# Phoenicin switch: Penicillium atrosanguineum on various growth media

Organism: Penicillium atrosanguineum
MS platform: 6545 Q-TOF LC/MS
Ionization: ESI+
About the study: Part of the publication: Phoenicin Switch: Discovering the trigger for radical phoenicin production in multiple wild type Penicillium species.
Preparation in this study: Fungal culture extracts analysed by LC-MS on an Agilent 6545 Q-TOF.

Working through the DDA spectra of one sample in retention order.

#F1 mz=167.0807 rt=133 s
84.9598 | 30
111.0516 | 7
121.0762 | 38 [C7H9N2+ (CH2O2 lost)]
123.0922 | 100 [C7H11N2+ (CO2 lost)]
149.0215 | 14
149.0712 | 27 [C8H9N2O+ (H2O lost)]
167.0816 | 99 [C8H11N2O2+ (precursor)]
Result: C8H11N2O2+; most likely C8H10N2O2 as [M+H]+. No structure assigned. (p = 0.94)

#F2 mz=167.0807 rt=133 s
80.0496 | 13 [C5H6N+ (C3H5NO2 lost)]
82.0658 | 10 [C5H8N+ (C3H3NO2 lost)]
84.9592 | 16
121.0758 | 49 [C7H9N2+ (CH2O2 lost)]
122.0825 | 11 [C7H10N2+•]
123.0507 | 5
123.0914 | 100 [C7H11N2+ (CO2 lost)]
149.0709 | 8 [C8H9N2O+ (H2O lost)]
167.0810 | 8 [C8H11N2O2+ (precursor)]
Result: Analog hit: Trigonelline | C[n+]1cccc(C(=O)[O-])c1 | [M+H]+ | delta +29.0265 | +CH3N. (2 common, 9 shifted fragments) Likely C8H10N2O2, observed as [M+H]+. The scaffold is a hypothesis.

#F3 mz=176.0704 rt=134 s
77.0388 | 8 [C6H5+ (C4H5NO2 lost)]
78.0462 | 13 [C6H6+•]
104.0494 | 100 [C7H6N+ (C3H4O2 lost)]
105.0337 | 17 [C7H5O+ (C3H5NO lost)]
105.0567 | 18 [C7H7N+•]
133.0527 | 96 [C8H7NO+•]
161.0479 | 6
Result: C10H10NO2+; most likely C10H9NO2 as [M+H]+. No structure assigned. (p = 0.99)

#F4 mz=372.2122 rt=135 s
285.1443 | 22 [C13H21N2O5+ (C4H9NO lost)]
354.2018 | 90 [C17H28N3O5+ (H2O lost)]
355.1857 | 28 [C17H27N2O6+ (NH3 lost)]
372.2128 | 100 [C17H30N3O6+ (precursor)]
Result: Best ion formula, uncertain: C17H30N3O6+. (p = 0.50)

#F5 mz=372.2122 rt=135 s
71.0491 | 6 [C4H7O+]
84.0807 | 40 [C5H10N+]
100.0757 | 9 [C5H10NO+]
127.1228 | 9 [C7H15N2+]
132.0302 | 6
200.0916 | 41 [C9H14NO4+ (C8H16N2O2 lost)]
211.1424 | 5 [C11H19N2O2+ (C6H11NO4 lost)]
285.1441 | 100 [C13H21N2O5+ (C4H9NO lost)]
354.2032 | 29 [C17H28N3O5+ (H2O lost)]
355.1866 | 73 [C17H27N2O6+ (NH3 lost)]
372.2118 | 6 [C17H30N3O6+ (precursor)]
Result: Ion formula C17H30N3O6+; adduct and structure open. (p = 0.98)

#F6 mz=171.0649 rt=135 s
41.0377 | 7 [C3H5+ (C5H6O4 lost)]
43.0179 | 22 [C2H3O+ (C6H8O3 lost)]
68.9969 | 29 [C3HO2+ (C5H10O2 lost)]
69.0335 | 50 [C4H5O+ (C4H6O3 lost)]
85.0289 | 5 [C4H5O2+ (C4H6O2 lost)]
111.0099 | 6
111.0441 | 100 [C6H7O2+ (C2H4O2 lost)]
129.0176 | 25 [C5H5O4+ (C3H6 lost)]
129.0536 | 8 [C6H9O3+ (C2H2O lost)]
153.0544 | 14 [C8H9O3+ (H2O lost)]
171.0653 | 95 [C8H11O4+ (precursor)]
Result: C8H11O4+; most likely C8H10O4 as [M+H]+. No structure assigned. (p = 0.89).
Structure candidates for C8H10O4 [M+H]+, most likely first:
6% [(1E,3E)-4-acetyloxybuta-1,3-dienyl] acetate, CC(=O)OC=CC=COC(C)=O
5% 4-acetyloxybut-2-ynyl acetate, CC(=O)OCC#CCOC(C)=O
4% (5-methyl-2-methylidene-1,3-dioxol-4-yl)methyl acetate, C=C1OC(C)=C(COC(C)=O)O1
4% (5-methylidene-2-oxooxan-4-yl) acetate, C=C1COC(=O)CC1OC(C)=O
81% something else

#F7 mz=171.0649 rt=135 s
41.0378 | 31 [C3H5+ (C5H6O4 lost)]
43.0176 | 8 [C2H3O+ (C6H8O3 lost)]
55.0545 | 7 [C4H7+ (C4H4O4 lost)]
65.0386 | 9 [C5H5+ (C3H6O4 lost)]
68.9969 | 100 [C3HO2+ (C5H10O2 lost)]
69.0334 | 29 [C4H5O+ (C4H6O3 lost)]
83.0485 | 5 [C5H7O+ (C3H4O3 lost)]
Result: C8H11O4+; most likely C8H10O4 as [M+H]+. No structure assigned. (p = 0.93).
Structure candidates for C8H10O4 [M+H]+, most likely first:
7% methyl 4-cyclopropyl-2,4-dioxobutanoate, COC(=O)C(=O)CC(=O)C1CC1
5% methyl 2-hydroxy-4-oxocyclohex-2-ene-1-carboxylate, COC(=O)C1CCC(=O)C=C1O
3% methyl 2,6-dioxocyclohexane-1-carboxylate, COC(=O)C1C(=O)CCCC1=O
85% something else

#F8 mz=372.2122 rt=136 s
84.0806 | 5 [C5H10N+]
127.1217 | 5 [C7H15N2+]
285.1437 | 16 [C13H21N2O5+ (C4H9NO lost)]
354.2020 | 100 [C17H28N3O5+ (H2O lost)]
355.1849 | 20 [C17H27N2O6+ (NH3 lost)]
372.2126 | 99 [C17H30N3O6+ (precursor)]
Result: Best ion formula, uncertain: C17H30N3O6+. (p = 0.50)

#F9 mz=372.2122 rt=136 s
71.0484 | 9 [C4H7O+]
84.0812 | 44 [C5H10N+]
127.1227 | 8 [C7H15N2+]
132.0288 | 6 [C4H6NO4+]
200.0921 | 27 [C9H14NO4+ (C8H16N2O2 lost)]
211.1442 | 5 [C11H19N2O2+ (C6H11NO4 lost)]
285.1448 | 100 [C13H21N2O5+ (C4H9NO lost)]
297.1436 | 5 [C14H21N2O5+ (C3H9NO lost)]
354.2012 | 35 [C17H28N3O5+ (H2O lost)]
355.1855 | 75 [C17H27N2O6+ (NH3 lost)]
372.2127 | 7 [C17H30N3O6+ (precursor)]
Result: Ion formula C17H30N3O6+; adduct and structure open. (p = 0.98)

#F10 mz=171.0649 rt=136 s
41.0384 | 9 [C3H5+ (C5H6O4 lost)]
43.0179 | 8 [C2H3O+ (C6H8O3 lost)]
67.0170 | 3 [C4H3O+ (C4H8O3 lost)]
68.9969 | 27 [C3HO2+ (C5H10O2 lost)]
69.0338 | 47 [C4H5O+ (C4H6O3 lost)]
87.0066 | 3 [C3H3O3+ (C5H8O lost)]
111.0075 | 5 [C5H3O3+ (C3H8O lost)]
111.0441 | 69 [C6H7O2+ (C2H4O2 lost)]
127.0713 | 3
129.0176 | 3 [C5H5O4+ (C3H6 lost)]
129.0558 | 5
153.0530 | 10
171.0652 | 100 [C8H11O4+ (precursor)]
Result: C8H11O4+; most likely C8H10O4 as [M+H]+. No structure assigned. (p = 0.89).
Structure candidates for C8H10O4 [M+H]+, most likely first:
6% [(1E,3E)-4-acetyloxybuta-1,3-dienyl] acetate, CC(=O)OC=CC=COC(C)=O
5% 4-acetyloxybut-2-ynyl acetate, CC(=O)OCC#CCOC(C)=O
4% (5-methyl-2-methylidene-1,3-dioxol-4-yl)methyl acetate, C=C1OC(C)=C(COC(C)=O)O1
4% (5-methylidene-2-oxooxan-4-yl) acetate, C=C1COC(=O)CC1OC(C)=O
81% something else

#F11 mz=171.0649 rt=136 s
41.0381 | 30 [C3H5+ (C5H6O4 lost)]
43.0181 | 14 [C2H3O+ (C6H8O3 lost)]
55.0538 | 11 [C4H7+ (C4H4O4 lost)]
68.9970 | 100 [C3HO2+ (C5H10O2 lost)]
69.0339 | 75 [C4H5O+ (C4H6O3 lost)]
83.0489 | 34 [C5H7O+ (C3H4O3 lost)]
111.0443 | 91 [C6H7O2+ (C2H4O2 lost)]
Result: C8H11O4+; most likely C8H10O4 as [M+H]+. No structure assigned. (p = 0.90).
Structure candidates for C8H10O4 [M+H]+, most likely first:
6% [(1E,3E)-4-acetyloxybuta-1,3-dienyl] acetate, CC(=O)OC=CC=COC(C)=O
5% 4-acetyloxybut-2-ynyl acetate, CC(=O)OCC#CCOC(C)=O
4% (5-methyl-2-methylidene-1,3-dioxol-4-yl)methyl acetate, C=C1OC(C)=C(COC(C)=O)O1
4% (5-methylidene-2-oxooxan-4-yl) acetate, C=C1COC(=O)CC1OC(C)=O
81% something else

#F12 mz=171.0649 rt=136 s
41.0381 | 24 [C3H5+ (C5H6O4 lost)]
43.0181 | 9 [C2H3O+ (C6H8O3 lost)]
55.0536 | 15 [C4H7+ (C4H4O4 lost)]
65.0390 | 10 [C5H5+ (C3H6O4 lost)]
68.9971 | 100 [C3HO2+ (C5H10O2 lost)]
69.0341 | 18 [C4H5O+ (C4H6O3 lost)]
Result: C8H11O4+; most likely C8H10O4 as [M+H]+. No structure assigned. (p = 0.93).
Structure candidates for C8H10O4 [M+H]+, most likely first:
7% methyl 4-cyclopropyl-2,4-dioxobutanoate, COC(=O)C(=O)CC(=O)C1CC1
5% methyl 2-hydroxy-4-oxocyclohex-2-ene-1-carboxylate, COC(=O)C1CCC(=O)C=C1O
3% methyl 2,6-dioxocyclohexane-1-carboxylate, COC(=O)C1C(=O)CCCC1=O
85% something else

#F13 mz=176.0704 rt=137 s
77.0385 | 7 [C6H5+ (C4H5NO2 lost)]
78.0465 | 22 [C6H6+•]
104.0495 | 100 [C7H6N+ (C3H4O2 lost)]
105.0342 | 24 [C7H5O+ (C3H5NO lost)]
105.0564 | 13 [C7H7N+•]
132.0454 | 9
133.0525 | 100 [C8H7NO+•]
161.0470 | 15 [C9H7NO2+•]
Result: C10H10NO2+; most likely C10H9NO2 as [M+H]+. No structure assigned. (p = 0.99)

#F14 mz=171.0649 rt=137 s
41.0381 | 9 [C3H5+ (C5H6O4 lost)]
43.0181 | 15 [C2H3O+ (C6H8O3 lost)]
68.9970 | 10 [C3HO2+ (C5H10O2 lost)]
69.0342 | 50 [C4H5O+ (C4H6O3 lost)]
111.0079 | 9 [C5H3O3+ (C3H8O lost)]
111.0442 | 93 [C6H7O2+ (C2H4O2 lost)]
129.0180 | 20 [C5H5O4+ (C3H6 lost)]
153.0525 | 12
171.0661 | 100 [C8H11O4+ (precursor)]
Result: C8H11O4+; most likely C8H10O4 as [M+H]+. No structure assigned. (p = 0.88).
Structure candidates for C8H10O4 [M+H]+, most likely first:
6% [(1E,3E)-4-acetyloxybuta-1,3-dienyl] acetate, CC(=O)OC=CC=COC(C)=O
5% 4-acetyloxybut-2-ynyl acetate, CC(=O)OCC#CCOC(C)=O
4% (5-methyl-2-methylidene-1,3-dioxol-4-yl)methyl acetate, C=C1OC(C)=C(COC(C)=O)O1
4% (5-methylidene-2-oxooxan-4-yl) acetate, C=C1COC(=O)CC1OC(C)=O
81% something else

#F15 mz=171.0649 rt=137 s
41.0383 | 22 [C3H5+ (C5H6O4 lost)]
53.0384 | 6 [C4H5+ (C4H6O4 lost)]
55.0541 | 11 [C4H7+ (C4H4O4 lost)]
65.0381 | 7 [C5H5+ (C3H6O4 lost)]
68.9971 | 100 [C3HO2+ (C5H10O2 lost)]
69.0335 | 18 [C4H5O+ (C4H6O3 lost)]
111.0443 | 4 [C6H7O2+ (C2H4O2 lost)]
Result: C8H11O4+; most likely C8H10O4 as [M+H]+. No structure assigned. (p = 0.93).
Structure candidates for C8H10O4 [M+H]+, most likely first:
7% methyl 4-cyclopropyl-2,4-dioxobutanoate, COC(=O)C(=O)CC(=O)C1CC1
5% methyl 2-hydroxy-4-oxocyclohex-2-ene-1-carboxylate, COC(=O)C1CCC(=O)C=C1O
3% methyl 2,6-dioxocyclohexane-1-carboxylate, COC(=O)C1C(=O)CCCC1=O
85% something else

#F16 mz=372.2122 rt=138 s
71.0480 | 10
84.0815 | 23 [C5H10N+]
127.1227 | 4 [C7H15N2+]
132.0275 | 11
200.0919 | 34 [C9H14NO4+ (C8H16N2O2 lost)]
211.1440 | 5 [C11H19N2O2+ (C6H11NO4 lost)]
285.1450 | 100 [C13H21N2O5+ (C4H9NO lost)]
354.2022 | 43 [C17H28N3O5+ (H2O lost)]
355.1855 | 80 [C17H27N2O6+ (NH3 lost)]
372.2137 | 12 [C17H30N3O6+ (precursor)]
Result: Ion formula C17H30N3O6+; adduct and structure open. (p = 0.98)

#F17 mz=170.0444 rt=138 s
57.0346 | 4
68.0134 | 7 [C3H2NO+ (C4H6O3 lost)]
68.9972 | 2 [C3HO2+ (C4H7NO2 lost)]
80.0489 | 2 [C5H6N+ (C2H2O4 lost)]
98.9583 | 2
108.0445 | 15 [C6H6NO+ (CH2O3 lost)]
114.0544 | 3 [C5H8NO2+ (C2O2 lost)]
142.0175 | 3
152.0330 | 38 [C7H6NO3+ (H2O lost)]
152.0703 | 2
170.0446 | 100 [C7H8NO4+ (precursor)]
Result: C7H8NO4+; most likely C7H7NO4 as [M+H]+. No structure assigned. (p = 0.89).
Structure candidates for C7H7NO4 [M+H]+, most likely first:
9% COc1c[nH]cc(C(=O)O)c1=O (in silico)
5% 5-hydroxy-6-methyl-4-oxo-1H-pyridine-3-carboxylic acid, Cc1[nH]cc(C(=O)O)c(=O)c1O
86% something else

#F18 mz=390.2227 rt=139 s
55.0169 | 13 [C3H3O+]
84.0816 | 53 [C5H10N+]
127.1236 | 9 [C7H15N2+]
132.0303 | 11
163.0734 | 17 [C8H9N3O+•]
175.1190 | 9
196.1300 | 9 [C6H18N3O4+ (C11H14O3 lost)]
200.0902 | 26 [C9H14NO4+ (C8H18N2O3 lost)]
241.1173 | 14 [C11H17N2O4+ (C6H15NO3 lost)]
285.1446 | 58 [C13H21N2O5+ (C4H11NO2 lost)]
347.9549 | 14
354.2032 | 100 [C17H28N3O5+ (2 H2O lost)]
355.1865 | 100 [C17H27N2O6+ (H2O + NH3 lost)]
372.2114 | 13 [C17H30N3O6+ (H2O lost)]
Result: Ion formula C17H32N3O7+; adduct and structure open. (p = 0.93)

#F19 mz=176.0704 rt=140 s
64.0306 | 6
77.0384 | 10 [C6H5+ (C4H5NO2 lost)]
78.0458 | 8
104.0488 | 100 [C7H6N+ (C3H4O2 lost)]
104.0952 | 5
105.0325 | 22 [C7H5O+ (C3H5NO lost)]
105.0559 | 21
132.0461 | 14
133.0521 | 75 [C8H7NO+•]
142.0542 | 4
161.0479 | 30
176.0704 | 10 [C10H10NO2+ (precursor)]
Result: C10H10NO2+; most likely C10H9NO2 as [M+H]+. No structure assigned. (p = 0.99)

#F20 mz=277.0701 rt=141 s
175.0761 | 4 [C11H11O2+ (C3H2O4 lost)]
203.0703 | 5 [C12H11O3+ (C2H2O3 lost)]
213.0534 | 4 [C13H9O3+ (CH2O2 + H2O lost)]
231.0649 | 55 [C13H11O4+ (CH2O2 lost)]
241.0474 | 5 [C14H9O4+ (2 H2O lost)]
259.0597 | 100 [C14H11O5+ (H2O lost)]
277.0701 | 11 [C14H13O6+ (precursor)]
Result: C14H13O6+; most likely C14H12O6 as [M+H]+. No structure assigned. (p = 0.92)

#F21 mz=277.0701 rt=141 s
119.0875 | 7
131.0865 | 7
147.0811 | 9 [C10H11O+ (C4H2O5 lost)]
157.0634 | 19 [C11H9O+ (C3H4O5 lost)]
175.0746 | 47 [C11H11O2+ (C3H2O4 lost)]
177.0543 | 5 [C10H9O3+ (C4H4O3 lost)]
185.0598 | 9 [C12H9O2+ (C2H4O4 lost)]
187.0747 | 6 [C12H11O2+ (C2H2O4 lost)]
191.0334 | 24 [C10H7O4+ (C4H6O2 lost)]
203.0703 | 53 [C12H11O3+ (C2H2O3 lost)]
213.0547 | 14 [C13H9O3+ (CH2O2 + H2O lost)]
231.0646 | 73 [C13H11O4+ (CH2O2 lost)]
241.0511 | 8
259.0594 | 100 [C14H11O5+ (H2O lost)]
Result: C14H13O6+; most likely C14H12O6 as [M+H]+. No structure assigned. (p = 0.97)

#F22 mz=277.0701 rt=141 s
79.0537 | 58 [C6H7+ (C8H6O6 lost)]
91.0539 | 77 [C7H7+ (C7H6O6 lost)]
107.0489 | 33 [C7H7O+ (C7H6O5 lost)]
115.0540 | 31 [C9H7+ (C5H6O6 lost)]
119.0862 | 37
127.0543 | 46 [C10H7+ (C4H6O6 lost)]
128.0615 | 100 [C10H8+•]
129.0688 | 73 [C10H9+ (C4H4O6 lost)]
135.0433 | 48 [C8H7O2+ (C6H6O4 lost)]
147.0810 | 34 [C10H11O+ (C4H2O5 lost)]
157.0640 | 37 [C11H9O+ (C3H4O5 lost)]
175.0751 | 40 [C11H11O2+ (C3H2O4 lost)]
185.0580 | 30 [C12H9O2+ (C2H4O4 lost)]
191.0333 | 34 [C10H7O4+ (C4H6O2 lost)]
Result: C14H13O6+; most likely C14H12O6 as [M+H]+. No structure assigned. (p = 0.77)

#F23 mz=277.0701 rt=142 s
69.0341 | 30 [C4H5O+]
77.0387 | 36 [C6H5+]
79.0540 | 56 [C6H7+ (C8H6O6 lost)]
91.0542 | 100 [C7H7+ (C7H6O6 lost)]
107.0492 | 36 [C7H7O+ (C7H6O5 lost)]
115.0539 | 42 [C9H7+ (C5H6O6 lost)]
119.0848 | 40
127.0544 | 35 [C10H7+ (C4H6O6 lost)]
128.0618 | 100 [C10H8+•]
129.0696 | 43 [C10H9+ (C4H4O6 lost)]
135.0446 | 59 [C8H7O2+ (C6H6O4 lost)]
157.0647 | 47 [C11H9O+ (C3H4O5 lost)]
175.0753 | 56 [C11H11O2+ (C3H2O4 lost)]
191.0336 | 37 [C10H7O4+ (C4H6O2 lost)]
Result: C14H13O6+; most likely C14H12O6 as [M+H]+. No structure assigned. (p = 0.77)

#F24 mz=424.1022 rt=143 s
115.0535 | 20 [C9H7+]
134.0599 | 100 [C8H8NO+]
161.0597 | 34 [C10H9O2+]
173.0600 | 27 [C11H9O2+]
189.0552 | 66 [C11H9O3+]
217.0488 | 36 [C12H9O4+]
229.0486 | 19 [C13H9O4+ (C9H9NO4 lost)]
254.0806 | 19 [C15H12NO3+ (C7H6O5 lost)]
282.0781 | 26
306.1109 | 32 [C19H16NO3+ (C3H2O5 lost)]
322.1068 | 77 [C19H16NO4+ (C3H2O4 lost)]
338.0652 | 51 [C18H12NO6+ (C4H6O2 lost)]
350.1032 | 29 [C20H16NO5+ (C2H2O3 lost)]
362.0988 | 20
Result: C22H18NO8+; most likely C22H17NO8 as [M+H]+. No structure assigned. (p = 0.94)

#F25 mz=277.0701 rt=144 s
203.0701 | 10 [C12H11O3+ (C2H2O3 lost)]
231.0653 | 52 [C13H11O4+ (CH2O2 lost)]
241.0490 | 6 [C14H9O4+ (2 H2O lost)]
259.0598 | 100 [C14H11O5+ (H2O lost)]
277.0712 | 12 [C14H13O6+ (precursor)]
Result: C14H13O6+; most likely C14H12O6 as [M+H]+. No structure assigned. (p = 0.92)

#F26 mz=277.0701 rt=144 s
43.0181 | 36 [C2H3O+]
79.0540 | 97 [C6H7+ (C8H6O6 lost)]
91.0537 | 84 [C7H7+ (C7H6O6 lost)]
107.0498 | 38 [C7H7O+ (C7H6O5 lost)]
115.0533 | 62 [C9H7+ (C5H6O6 lost)]
127.0541 | 54 [C10H7+ (C4H6O6 lost)]
128.0616 | 100 [C10H8+•]
129.0699 | 86 [C10H9+ (C4H4O6 lost)]
132.0579 | 53
135.0439 | 43 [C8H7O2+ (C6H6O4 lost)]
157.0637 | 61 [C11H9O+ (C3H4O5 lost)]
163.0389 | 42 [C9H7O3+ (C5H6O3 lost)]
175.0732 | 51
191.0326 | 50 [C10H7O4+ (C4H6O2 lost)]
Result: C14H13O6+; most likely C14H12O6 as [M+H]+. No structure assigned. (p = 0.77)

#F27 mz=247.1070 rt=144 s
144.0790 | 4
156.0811 | 100 [C11H10N+ (C2H5NO3 lost)]
174.0915 | 20 [C11H12NO+ (C2H3NO2 lost)]
184.0753 | 14 [C12H10NO+ (CH5NO2 lost)]
188.0725 | 14
202.0848 | 9 [C12H12NO2+ (CH3NO lost)]
229.0975 | 10 [C13H13N2O2+ (H2O lost)]
230.0800 | 38 [C13H12NO3+ (NH3 lost)]
247.1071 | 29 [C13H15N2O3+ (precursor)]
Result: C13H15N2O3+; most likely C13H14N2O3 as [M+H]+. No structure assigned. (p = 0.92).
Structure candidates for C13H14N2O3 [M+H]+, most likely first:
43% O=C(O)C1Cc2c([nH]c3ccccc23)C(CO)N1
4% 2-amino-5-(1H-indol-3-yl)-4-oxopentanoic acid, NC(CC(=O)Cc1c[nH]c2ccccc12)C(=O)O
53% something else

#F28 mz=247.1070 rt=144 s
129.0698 | 4 [C10H9+ (C3H6N2O3 lost)]
130.0654 | 10 [C9H8N+ (C4H7NO3 lost)]
132.0816 | 9
144.0801 | 9 [C10H10N+ (C3H5NO3 lost)]
146.0608 | 5
156.0811 | 100 [C11H10N+ (C2H5NO3 lost)]
160.0751 | 5 [C10H10NO+ (C3H5NO2 lost)]
170.0603 | 12 [C11H8NO+ (C2H7NO2 lost)]
174.0910 | 15 [C11H12NO+ (C2H3NO2 lost)]
183.0918 | 5 [C12H11N2+ (CH2O2 + H2O lost)]
184.0754 | 7 [C12H10NO+ (CH5NO2 lost)]
188.0688 | 12
230.0820 | 8 [C13H12NO3+ (NH3 lost)]
Result: C13H15N2O3+; most likely C13H14N2O3 as [M+H]+. No structure assigned. (p = 0.92).
Structure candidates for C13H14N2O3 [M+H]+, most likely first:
43% O=C(O)C1Cc2c([nH]c3ccccc23)C(CO)N1
4% 2-amino-5-(1H-indol-3-yl)-4-oxopentanoic acid, NC(CC(=O)Cc1c[nH]c2ccccc12)C(=O)O
53% something else

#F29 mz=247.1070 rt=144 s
70.0664 | 8
115.0538 | 11 [C9H7+ (C4H8N2O3 lost)]
117.0599 | 10
118.0655 | 20 [C8H8N+ (C5H7NO3 lost)]
127.0544 | 27 [C10H7+ (C3H8N2O3 lost)]
128.0618 | 60 [C10H8+•]
129.0691 | 100 [C10H9+ (C3H6N2O3 lost)]
130.0647 | 33 [C9H8N+ (C4H7NO3 lost)]
131.0738 | 17
143.0679 | 9
144.0801 | 38 [C10H10N+ (C3H5NO3 lost)]
154.0642 | 18 [C11H8N+ (C2H7NO3 lost)]
156.0804 | 38 [C11H10N+ (C2H5NO3 lost)]
168.0828 | 7
Result: C13H15N2O3+; most likely C13H14N2O3 as [M+H]+. No structure assigned. (p = 0.97).
Structure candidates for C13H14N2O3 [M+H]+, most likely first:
44% O=C(O)C1Cc2c([nH]c3ccccc23)C(CO)N1
10% 3-(3-acetylindol-3-yl)-2-aminopropanoic acid, CC(=O)C1(CC(N)C(=O)O)C=Nc2ccccc21
3% 3-[amino(1H-indol-3-yl)methyl]oxetane-3-carboxylic acid, NC(c1c[nH]c2ccccc12)C1(C(=O)O)COC1
3% 2-amino-2-[3-(1H-indol-3-yl)oxetan-3-yl]acetic acid, NC(C(=O)O)C1(c2c[nH]c3ccccc23)COC1
3% 3-amino-5-(hydroxymethyl)-4-(1H-indol-3-yl)oxolan-2-one, NC1C(=O)OC(CO)C1c1c[nH]c2ccccc12
37% something else

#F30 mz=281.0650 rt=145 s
245.0446 | 11 [C13H9O5+ (2 H2O lost)]
263.0550 | 100 [C13H11O6+ (H2O lost)]
281.0655 | 49 [C13H13O7+ (precursor)]
Result: C13H13O7+; most likely C13H12O7 as [M+H]+. No structure assigned. (p = 0.97)

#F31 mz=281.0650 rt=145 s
121.0649 | 5 [C8H9O+ (C5H4O6 lost)]
149.0595 | 19 [C9H9O2+ (C4H4O5 lost)]
175.0394 | 8 [C10H7O3+ (C3H6O4 lost)]
177.0543 | 5 [C10H9O3+ (C3H4O4 lost)]
187.0376 | 7 [C11H7O3+ (C2H6O4 lost)]
189.0539 | 7 [C11H9O3+ (C2H4O4 lost)]
203.0339 | 5 [C11H7O4+ (C2H6O3 lost)]
217.0489 | 55 [C12H9O4+ (CH2O2 + H2O lost)]
245.0430 | 23 [C13H9O5+ (2 H2O lost)]
263.0552 | 100 [C13H11O6+ (H2O lost)]
Result: C13H13O7+; most likely C13H12O7 as [M+H]+. No structure assigned. (p = 0.93)

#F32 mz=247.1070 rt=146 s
144.0809 | 15 [C10H10N+ (C3H5NO3 lost)]
156.0806 | 100 [C11H10N+ (C2H5NO3 lost)]
174.0914 | 37 [C11H12NO+ (C2H3NO2 lost)]
188.0698 | 17 [C11H10NO2+ (C2H5NO lost)]
201.1037 | 6
202.0844 | 4 [C12H12NO2+ (CH3NO lost)]
212.0693 | 8 [C13H10NO2+ (H2O + NH3 lost)]
229.0946 | 12
230.0810 | 28 [C13H12NO3+ (NH3 lost)]
247.1066 | 51 [C13H15N2O3+ (precursor)]
Result: C13H15N2O3+; most likely C13H14N2O3 as [M+H]+. No structure assigned. (p = 0.92).
Structure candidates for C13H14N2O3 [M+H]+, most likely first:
43% O=C(O)C1Cc2c([nH]c3ccccc23)C(CO)N1
4% 2-amino-5-(1H-indol-3-yl)-4-oxopentanoic acid, NC(CC(=O)Cc1c[nH]c2ccccc12)C(=O)O
53% something else

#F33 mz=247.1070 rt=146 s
74.0233 | 7 [C2H4NO2+ (C11H11NO lost)]
118.0641 | 8 [C8H8N+ (C5H7NO3 lost)]
129.0693 | 16 [C10H9+ (C3H6N2O3 lost)]
132.0803 | 8 [C9H10N+ (C4H5NO3 lost)]
144.0800 | 14 [C10H10N+ (C3H5NO3 lost)]
146.0597 | 10 [C9H8NO+ (C4H7NO2 lost)]
156.0810 | 100 [C11H10N+ (C2H5NO3 lost)]
160.0740 | 10
168.0815 | 12 [C12H10N+ (CH5NO3 lost)]
170.0598 | 16 [C11H8NO+ (C2H7NO2 lost)]
174.0914 | 11 [C11H12NO+ (C2H3NO2 lost)]
184.0751 | 10 [C12H10NO+ (CH5NO2 lost)]
188.0694 | 7 [C11H10NO2+ (C2H5NO lost)]
230.0818 | 9 [C13H12NO3+ (NH3 lost)]
Result: C13H15N2O3+; most likely C13H14N2O3 as [M+H]+. No structure assigned. (p = 0.96).
Structure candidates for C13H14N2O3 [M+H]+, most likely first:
38% O=C(O)C1Cc2c([nH]c3ccccc23)C(CO)N1
4% 3-(2-acetyl-1H-indol-3-yl)-2-aminopropanoic acid, CC(=O)c1[nH]c2ccccc2c1CC(N)C(=O)O
3% 3-(3-acetylindol-3-yl)-2-aminopropanoic acid, CC(=O)C1(CC(N)C(=O)O)C=Nc2ccccc21
55% something else
